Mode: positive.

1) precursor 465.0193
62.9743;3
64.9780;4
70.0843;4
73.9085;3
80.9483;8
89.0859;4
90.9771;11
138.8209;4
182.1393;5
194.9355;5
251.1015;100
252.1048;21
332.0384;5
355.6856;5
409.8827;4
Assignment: No annotation. RT = 292 s

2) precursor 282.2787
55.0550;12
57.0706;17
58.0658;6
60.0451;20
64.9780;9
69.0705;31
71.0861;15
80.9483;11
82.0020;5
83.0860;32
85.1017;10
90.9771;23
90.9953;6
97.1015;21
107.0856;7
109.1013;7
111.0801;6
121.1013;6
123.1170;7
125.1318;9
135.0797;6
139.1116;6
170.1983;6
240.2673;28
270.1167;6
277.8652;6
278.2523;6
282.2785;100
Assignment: Ion formula C18H36NO+; adduct and structure open. RT = 389 s.
Structure candidates, most likely first: CCCCCCC=CCCCCCCCCNC(C)=O as [M+H]+ (in silico) (0.08); N-[(2S,3R)-3-hydroxyhexadecan-2-yl]acetamide, CCCCCCCCCCCCCC(O)C(C)NC(C)=O as [M+H-H2O]+ (0.04); none of these (0.88)
Peaks: m/z 282.2785 C18H36NO+ (precursor); m/z 139.1116 C9H15O+ (loss of C9H21N); m/z 125.1318 C9H17+ (loss of C9H19NO); m/z 123.1170 C9H15+ (loss of C9H21NO); m/z 121.1013 C9H13+ (loss of C9H23NO); m/z 111.0801 C7H11O+ (loss of C11H25N); m/z 109.1013 C8H13+ (loss of C10H23NO); m/z 107.0856 C8H11+ (loss of C10H25NO); m/z 97.1015 C7H13+ (loss of C11H23NO); m/z 85.1017 C6H13+ (loss of C12H23NO); m/z 83.0860 C6H11+ (loss of C12H25NO); m/z 71.0861 C5H11+; m/z 69.0705 C5H9+; m/z 60.0451 C2H6NO+; m/z 58.0658 C3H8N+; m/z 57.0706 C4H9+; m/z 55.0550 C4H7+

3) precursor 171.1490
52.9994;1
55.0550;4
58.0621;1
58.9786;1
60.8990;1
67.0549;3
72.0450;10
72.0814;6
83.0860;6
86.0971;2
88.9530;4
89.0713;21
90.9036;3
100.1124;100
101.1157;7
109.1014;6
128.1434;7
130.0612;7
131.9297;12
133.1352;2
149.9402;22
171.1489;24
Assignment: Likely formula C9H18N2O ([M+H]+, ion C9H19N2O+). RT = 367 s.
Structure candidates for C9H18N2O [M+H]+, most likely first: 2-amino-N-cyclohexylpropanamide, CC(N)C(=O)NC1CCCCC1 (0.21); none of these (0.79)
Peaks: m/z 171.1489 C9H19N2O+ (precursor); m/z 128.1434 C8H18N+ (loss of HNCO); m/z 109.1014 C8H13+ (loss of CH6N2O); m/z 100.1124 C6H14N+ (loss of C3H5NO); m/z 89.0713 C3H9N2O+ (loss of C6H10); m/z 83.0860 C6H11+ (loss of C3H8N2O); m/z 72.0814 C4H10N+ (loss of C5H9NO); m/z 72.0450 C3H6NO+ (loss of C6H13N)

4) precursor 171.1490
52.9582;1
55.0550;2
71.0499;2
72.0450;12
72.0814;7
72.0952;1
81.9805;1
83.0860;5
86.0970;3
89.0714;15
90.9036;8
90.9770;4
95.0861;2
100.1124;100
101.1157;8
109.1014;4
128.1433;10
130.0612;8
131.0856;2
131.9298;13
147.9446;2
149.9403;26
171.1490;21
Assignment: Likely formula C9H18N2O ([M+H]+, ion C9H19N2O+). RT = 412 s.
Structure candidates for C9H18N2O [M+H]+, most likely first: 2-amino-N-cyclohexylpropanamide, CC(N)C(=O)NC1CCCCC1 (0.21); none of these (0.79)
Peaks: m/z 171.1490 C9H19N2O+ (precursor); m/z 128.1433 C8H18N+ (loss of HNCO); m/z 100.1124 C6H14N+ (loss of C3H5NO); m/z 89.0714 C3H9N2O+ (loss of C6H10); m/z 83.0860 C6H11+ (loss of C3H8N2O); m/z 72.0814 C4H10N+ (loss of C5H9NO); m/z 72.0450 C3H6NO+ (loss of C6H13N)

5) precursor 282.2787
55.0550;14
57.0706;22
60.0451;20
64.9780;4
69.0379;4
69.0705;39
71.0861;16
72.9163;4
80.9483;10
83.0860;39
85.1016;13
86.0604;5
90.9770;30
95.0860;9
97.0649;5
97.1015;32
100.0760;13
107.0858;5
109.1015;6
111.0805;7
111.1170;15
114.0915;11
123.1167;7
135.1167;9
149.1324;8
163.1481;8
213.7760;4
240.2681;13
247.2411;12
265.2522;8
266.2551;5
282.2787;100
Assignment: Ion formula C18H36NO+; adduct and structure open. RT = 400 s.
Peaks: m/z 282.2787 C18H36NO+ (precursor); m/z 265.2522 C18H33O+ (loss of NH3); m/z 247.2411 C18H31+ (loss of H2O + NH3); m/z 240.2681 C16H34N+ (loss of C2H2O); m/z 149.1324 C11H17+ (loss of C7H19NO); m/z 135.1167 C10H15+ (loss of C8H21NO); m/z 123.1167 C9H15+ (loss of C9H21NO); m/z 114.0915 C6H12NO+ (loss of C12H24); m/z 111.1170 C8H15+ (loss of C10H21NO); m/z 111.0805 C7H11O+ (loss of C11H25N); m/z 109.1015 C8H13+ (loss of C10H23NO); m/z 107.0858 C8H11+ (loss of C10H25NO); m/z 100.0760 C5H10NO+ (loss of C13H26); m/z 97.1015 C7H13+ (loss of C11H23NO); m/z 97.0649 C6H9O+ (loss of C12H27N); m/z 95.0860 C7H11+ (loss of C11H25NO); m/z 86.0604 C4H8NO+ (loss of C14H28); m/z 85.1016 C6H13+ (loss of C12H23NO); m/z 83.0860 C6H11+ (loss of C12H25NO); m/z 71.0861 C5H11+; m/z 69.0705 C5H9+; m/z 60.0451 C2H6NO+; m/z 57.0706 C4H9+; m/z 55.0550 C4H7+

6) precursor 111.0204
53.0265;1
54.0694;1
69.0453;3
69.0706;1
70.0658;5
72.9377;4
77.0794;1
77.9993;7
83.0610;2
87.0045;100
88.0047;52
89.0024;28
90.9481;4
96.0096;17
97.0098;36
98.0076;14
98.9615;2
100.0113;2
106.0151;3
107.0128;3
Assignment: Unknown. RT = 393 s

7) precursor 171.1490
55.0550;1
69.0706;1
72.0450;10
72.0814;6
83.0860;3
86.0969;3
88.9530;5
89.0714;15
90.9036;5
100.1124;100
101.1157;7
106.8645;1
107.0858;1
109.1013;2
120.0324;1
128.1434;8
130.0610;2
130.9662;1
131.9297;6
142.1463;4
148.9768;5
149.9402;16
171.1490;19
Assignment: Likely formula C9H18N2O ([M+H]+, ion C9H19N2O+). RT = 331 s.
Structure candidates for C9H18N2O [M+H]+, most likely first: 2-amino-N-cyclohexylpropanamide, CC(N)C(=O)NC1CCCCC1 (0.21); none of these (0.79)
Peaks: m/z 171.1490 C9H19N2O+ (precursor); m/z 128.1434 C8H18N+ (loss of HNCO); m/z 100.1124 C6H14N+ (loss of C3H5NO); m/z 89.0714 C3H9N2O+ (loss of C6H10); m/z 72.0814 C4H10N+ (loss of C5H9NO); m/z 72.0450 C3H6NO+ (loss of C6H13N)

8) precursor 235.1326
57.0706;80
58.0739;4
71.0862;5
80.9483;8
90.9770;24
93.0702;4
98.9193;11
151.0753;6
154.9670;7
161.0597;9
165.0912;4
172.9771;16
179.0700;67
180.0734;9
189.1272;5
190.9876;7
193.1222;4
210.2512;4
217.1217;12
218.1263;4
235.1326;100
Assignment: Likely formula C14H18O3 ([M+H]+, ion C14H19O3+). RT = 278 s.
Structure candidates for C14H18O3 [M+H]+, most likely first: 7-tert-butyl-5,8-dihydroxy-3,4-dihydro-2H-naphthalen-1-one, CC(C)(C)c1cc(O)c2c(c1O)C(=O)CCC2 (0.09); 1-(3-acetyl-5-tert-butyl-2-hydroxyphenyl)ethanone, CC(=O)c1cc(C(C)(C)C)cc(C(C)=O)c1O (0.04); CC(C)(C)c1cc(C(=O)O)c(O)c2c1CCC2 (0.04); none of these (0.83)
Peaks: m/z 235.1326 C14H19O3+ (precursor); m/z 217.1217 C14H17O2+ (loss of H2O); m/z 193.1222 C12H17O2+ (loss of C2H2O); m/z 189.1272 C13H17O+ (loss of CH2O2); m/z 179.0700 C10H11O3+ (loss of C4H8); m/z 165.0912 C10H13O2+ (loss of C4H6O); m/z 161.0597 C10H9O2+ (loss of C4H10O); m/z 151.0753 C9H11O2+ (loss of C5H8O); m/z 93.0702 C7H9+ (loss of C7H10O3); m/z 71.0862 C5H11+ (loss of C9H8O3); m/z 57.0706 C4H9+ (loss of C10H10O3)

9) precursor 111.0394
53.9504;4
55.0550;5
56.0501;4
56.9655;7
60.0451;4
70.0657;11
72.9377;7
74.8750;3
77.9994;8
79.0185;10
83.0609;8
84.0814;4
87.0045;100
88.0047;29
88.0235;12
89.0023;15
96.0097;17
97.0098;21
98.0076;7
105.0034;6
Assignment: Unknown. RT = 250 s

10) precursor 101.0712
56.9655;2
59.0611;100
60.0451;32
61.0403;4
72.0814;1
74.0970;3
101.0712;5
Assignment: Ion formula C4H9N2O+; adduct and structure open. Likely class: Carboxylic acids and derivatives. RT = 376 s.
Peaks: m/z 101.0712 C4H9N2O+ (precursor); m/z 60.0451 C2H6NO+ (loss of C2H3N); m/z 59.0611 C2H7N2+ (loss of C2H2O)

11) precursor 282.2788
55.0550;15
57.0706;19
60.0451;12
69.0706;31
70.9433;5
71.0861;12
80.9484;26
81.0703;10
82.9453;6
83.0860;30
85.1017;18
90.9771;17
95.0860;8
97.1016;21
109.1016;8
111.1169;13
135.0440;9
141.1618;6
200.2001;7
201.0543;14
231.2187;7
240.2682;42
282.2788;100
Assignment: Ion formula C18H36NO+; adduct and structure open. RT = 290 s.
Peaks: m/z 282.2788 C18H36NO+ (precursor); m/z 240.2682 C16H34N+ (loss of C2H2O); m/z 200.2001 C12H26NO+ (loss of C6H10); m/z 111.1169 C8H15+ (loss of C10H21NO); m/z 109.1016 C8H13+ (loss of C10H23NO); m/z 97.1016 C7H13+ (loss of C11H23NO); m/z 95.0860 C7H11+ (loss of C11H25NO); m/z 85.1017 C6H13+ (loss of C12H23NO); m/z 83.0860 C6H11+ (loss of C12H25NO); m/z 81.0703 C6H9+; m/z 71.0861 C5H11+; m/z 69.0706 C5H9+; m/z 60.0451 C2H6NO+; m/z 57.0706 C4H9+; m/z 55.0550 C4H7+

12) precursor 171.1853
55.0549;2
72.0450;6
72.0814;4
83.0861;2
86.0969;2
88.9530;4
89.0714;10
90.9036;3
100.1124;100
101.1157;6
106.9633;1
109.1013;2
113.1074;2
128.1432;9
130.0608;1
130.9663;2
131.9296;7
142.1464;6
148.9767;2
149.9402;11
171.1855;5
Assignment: Likely formula C10H22N2 ([M+H]+, ion C10H23N2+). RT = 310 s.
Peaks: m/z 171.1855 C10H23N2+ (precursor); m/z 128.1432 C8H18N+ (loss of C2H5N); m/z 100.1124 C6H14N+ (loss of C4H9N)

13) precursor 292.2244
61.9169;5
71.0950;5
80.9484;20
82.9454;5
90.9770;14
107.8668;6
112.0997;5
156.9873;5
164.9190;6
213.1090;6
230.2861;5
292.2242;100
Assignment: Unknown. RT = 272 s

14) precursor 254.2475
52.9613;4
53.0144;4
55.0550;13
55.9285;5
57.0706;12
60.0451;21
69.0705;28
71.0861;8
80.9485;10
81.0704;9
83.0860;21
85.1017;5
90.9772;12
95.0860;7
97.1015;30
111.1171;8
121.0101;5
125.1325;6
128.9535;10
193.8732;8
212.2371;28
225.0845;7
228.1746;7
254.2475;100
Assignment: Ion formula C16H32NO+; adduct and structure open. RT = 352 s.
Structure candidates, most likely first: N-[(Z)-tetradec-9-enyl]acetamide, CCCCC=CCCCCCCCCNC(C)=O as [M+H]+ (0.12); N-(3-hydroxytetradecan-2-yl)acetamide, CCCCCCCCCCCC(O)C(C)NC(C)=O as [M+H-H2O]+ (0.07); none of these (0.81)
Peaks: m/z 254.2475 C16H32NO+ (precursor); m/z 212.2371 C14H30N+ (loss of C2H2O); m/z 125.1325 C9H17+ (loss of C7H15NO); m/z 111.1171 C8H15+ (loss of C8H17NO); m/z 97.1015 C7H13+ (loss of C9H19NO); m/z 95.0860 C7H11+ (loss of C9H21NO); m/z 85.1017 C6H13+ (loss of C10H19NO); m/z 83.0860 C6H11+ (loss of C10H21NO); m/z 81.0704 C6H9+ (loss of C10H23NO); m/z 71.0861 C5H11+ (loss of C11H21NO); m/z 69.0705 C5H9+ (loss of C11H23NO); m/z 60.0451 C2H6NO+ (loss of C14H26); m/z 57.0706 C4H9+ (loss of C12H23NO); m/z 55.0550 C4H7+ (loss of C12H25NO)

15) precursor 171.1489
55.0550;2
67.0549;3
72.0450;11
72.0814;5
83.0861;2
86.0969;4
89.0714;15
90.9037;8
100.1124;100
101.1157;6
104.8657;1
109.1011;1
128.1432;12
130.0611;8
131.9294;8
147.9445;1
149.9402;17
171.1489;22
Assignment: Likely formula C9H18N2O ([M+H]+, ion C9H19N2O+). RT = 402 s.
Structure candidates for C9H18N2O [M+H]+, most likely first: 2-amino-N-cyclohexylpropanamide, CC(N)C(=O)NC1CCCCC1 (0.21); none of these (0.79)
Peaks: m/z 171.1489 C9H19N2O+ (precursor); m/z 128.1432 C8H18N+ (loss of HNCO); m/z 100.1124 C6H14N+ (loss of C3H5NO); m/z 89.0714 C3H9N2O+ (loss of C6H10); m/z 72.0814 C4H10N+ (loss of C5H9NO); m/z 72.0450 C3H6NO+ (loss of C6H13N)

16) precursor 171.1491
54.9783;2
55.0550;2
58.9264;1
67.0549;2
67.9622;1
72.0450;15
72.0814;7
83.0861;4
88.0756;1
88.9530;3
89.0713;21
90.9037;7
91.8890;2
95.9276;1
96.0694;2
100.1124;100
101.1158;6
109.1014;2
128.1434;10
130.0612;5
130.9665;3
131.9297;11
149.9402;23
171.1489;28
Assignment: Likely formula C9H18N2O ([M+H]+, ion C9H19N2O+). RT = 378 s.
Structure candidates for C9H18N2O [M+H]+, most likely first: 2-amino-N-cyclohexylpropanamide, CC(N)C(=O)NC1CCCCC1 (0.21); none of these (0.79)
Peaks: m/z 171.1489 C9H19N2O+ (precursor); m/z 128.1434 C8H18N+ (loss of HNCO); m/z 100.1124 C6H14N+ (loss of C3H5NO); m/z 89.0713 C3H9N2O+ (loss of C6H10); m/z 72.0814 C4H10N+ (loss of C5H9NO); m/z 72.0450 C3H6NO+ (loss of C6H13N)

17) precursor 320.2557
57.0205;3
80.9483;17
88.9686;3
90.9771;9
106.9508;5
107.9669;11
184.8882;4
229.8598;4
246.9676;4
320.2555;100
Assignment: No annotation. RT = 314 s

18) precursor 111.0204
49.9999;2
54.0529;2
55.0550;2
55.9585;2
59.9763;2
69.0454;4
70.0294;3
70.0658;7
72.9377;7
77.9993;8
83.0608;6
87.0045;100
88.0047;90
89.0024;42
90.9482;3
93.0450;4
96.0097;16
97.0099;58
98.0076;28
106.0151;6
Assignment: Unknown. RT = 417 s

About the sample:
Species: Homo sapiens
Instrument: Q Exactive
Sample: material: blood plasma
Dataset: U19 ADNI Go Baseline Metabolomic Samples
